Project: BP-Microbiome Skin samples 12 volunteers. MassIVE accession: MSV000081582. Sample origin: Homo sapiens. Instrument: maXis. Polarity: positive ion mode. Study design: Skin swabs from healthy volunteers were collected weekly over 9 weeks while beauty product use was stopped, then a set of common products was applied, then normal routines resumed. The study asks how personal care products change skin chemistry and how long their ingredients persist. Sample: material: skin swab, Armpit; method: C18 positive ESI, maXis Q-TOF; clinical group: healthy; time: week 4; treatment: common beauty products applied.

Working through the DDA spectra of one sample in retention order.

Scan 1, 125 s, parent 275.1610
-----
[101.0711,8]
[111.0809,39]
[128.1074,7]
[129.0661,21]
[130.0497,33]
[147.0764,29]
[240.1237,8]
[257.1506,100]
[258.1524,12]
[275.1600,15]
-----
Ion C12H23N2O5+, likely [M+H]+ of C12H22N2O5; structure open. (p = 0.96).
Candidates for C12H22N2O5 [M+H]+, with the chance of each: 30% N(2)-(3-hydroxy-3-methylhexanoyl)-glutamine, CCCC(C)(O)CC(=O)NC(CCC(N)=O)C(=O)O | 3% 5-amino-2-(3-hydroxyheptanoylamino)-5-oxopentanoic acid, CCCCC(O)CC(=O)NC(CCC(N)=O)C(=O)O (in silico) | 67% not listed
Fragment ions: 101.0711 = C4H9N2O+ | 111.0809 = C7H11O+ | 128.1074 = C7H14NO+ | 129.0661 = C5H9N2O2+ | 130.0497 = C5H8NO3+ | 147.0764 = C5H11N2O3+ | 240.1237 = C12H18NO4+ loss of H2O + NH3 | 257.1506 = C12H21N2O4+ loss of H2O | 275.1600 = precursor

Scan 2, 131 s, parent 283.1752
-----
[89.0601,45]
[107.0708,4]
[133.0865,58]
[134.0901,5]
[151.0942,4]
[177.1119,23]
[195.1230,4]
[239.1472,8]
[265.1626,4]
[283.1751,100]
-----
[M+H]+ of C12H26O7. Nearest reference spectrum Hexaethylene glycol, OCCOCCOCCOCCOCCOCCO; the fit is partial, so an isomer is as likely.
Fragment ions: 89.0601 = C4H9O2+ | 133.0865 = C6H13O3+ | 177.1119 = C8H17O4+ | 195.1230 = C8H19O5+ loss of C4H8O2 | 239.1472 = C10H23O6+ loss of C2H4O | 283.1751 = precursor

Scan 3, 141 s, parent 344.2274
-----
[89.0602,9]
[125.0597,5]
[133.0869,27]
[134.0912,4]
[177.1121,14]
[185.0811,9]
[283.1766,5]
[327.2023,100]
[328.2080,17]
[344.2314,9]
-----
C14H30O8, seen as [M+NH4]+; assigned to heptaethylene glycol, OCCOCCOCCOCCOCCOCCOCCO. Class: Organooxygen compounds. (p = 0.93).
Candidates for C14H30O8 [M+NH4]+, with the chance of each: 93% heptaethylene glycol, OCCOCCOCCOCCOCCOCCOCCO | 7% not listed
Fragment ions: 89.0602 = C4H9O2+ from *CCOCCO | 125.0597 = C7H9O2+ | 133.0869 = C6H13O3+ from *CCOCCOCCO | 177.1121 = C8H17O4+ from *CCOCCOCCOCCO | 185.0811 = C9H13O4+ | 283.1766 = C12H27O7+ from *OCCOCCOCCOCCOCCOCCO | 327.2023 = C14H31O8+ loss of NH3 | 344.2314 = precursor

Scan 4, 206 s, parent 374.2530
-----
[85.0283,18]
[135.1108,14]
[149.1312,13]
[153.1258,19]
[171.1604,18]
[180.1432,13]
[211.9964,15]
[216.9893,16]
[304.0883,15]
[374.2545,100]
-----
Level 3: CAR 12:1;O2 | C19H35NO6 | [M+H]+.
Fragment ions: 85.0283 = C4H5O2+ | 149.1312 = C11H17+ | 153.1258 = C10H17O+ | 374.2545 = precursor

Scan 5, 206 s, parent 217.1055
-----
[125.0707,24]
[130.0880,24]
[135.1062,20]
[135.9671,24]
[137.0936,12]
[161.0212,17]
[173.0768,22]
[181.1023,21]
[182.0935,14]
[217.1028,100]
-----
Not annotated.
